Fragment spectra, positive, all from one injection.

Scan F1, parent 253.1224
253.122 | 100 = C17H17O2+ precursor; 235.133 | 6; 223.112 | 16 = C16H15O+ loss of CH2O; 222.104 | 10 = C16H14O+•; 221.096 | 40 = C16H13O+ loss of CH4O; 195.081 | 3 = C14H11O+ loss of C3H6O; 194.073 | 22 = C14H10O+•; 193.102 | 1; 181.101 | 2 = C14H13+ loss of C3H4O2; 180.093 | 1; 166.078 | 2; 165.070 | 2 = C13H9+ loss of C4H8O2; 95.086 | 1; 81.070 | 1
Call: Ion formula C17H17O2+; adduct and structure open. RT 10.4 min.

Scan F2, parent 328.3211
328.323 | 100 = C20H42NO2+ precursor; 311.293 | 7; 293.247 | 6; 165.091 | 4; 147.117 | 3 = C11H15+ loss of C9H27NO2; 133.101 | 3 = C10H13+ loss of C10H29NO2; 123.117 | 3 = C9H15+; 123.080 | 3 = C8H11O+; 121.101 | 3 = C9H13+; 109.101 | 5 = C8H13+; 107.085 | 3 = C8H11+; 104.071 | 19; 95.086 | 6 = C7H11+; 81.070 | 6 = C6H9+
Call: Ion formula C20H42NO2+; adduct and structure open. RT 10.4 min.

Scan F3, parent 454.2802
313.274 | 30 = C19H37O3+ loss of C5H3NO4; 233.154 | 17 = C15H21O2+; 167.034 | 8 = C8H7O4+; 149.096 | 7 = C10H13O+; 149.024 | 100 = C8H5O3+; 123.117 | 7 = C9H15+; 121.101 | 8 = C9H13+; 119.085 | 7 = C9H11+; 109.101 | 11 = C8H13+; 107.086 | 8 = C8H11+; 95.086 | 12 = C7H11+; 89.060 | 8; 83.086 | 8 = C6H11+; 81.070 | 12 = C6H9+
Call: Ion formula probably C24H40NO7+. RT 10.4 min.

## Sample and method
Source given for the study: environmental samples
Instrument: Q Exactive
Study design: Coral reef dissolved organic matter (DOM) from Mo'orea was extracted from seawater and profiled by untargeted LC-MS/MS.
Material: seawater DOM (PPL extract)
Method: Q Exactive LC-MS/MS, PPL extract
Setting: coral reef, Mo'orea
Dataset: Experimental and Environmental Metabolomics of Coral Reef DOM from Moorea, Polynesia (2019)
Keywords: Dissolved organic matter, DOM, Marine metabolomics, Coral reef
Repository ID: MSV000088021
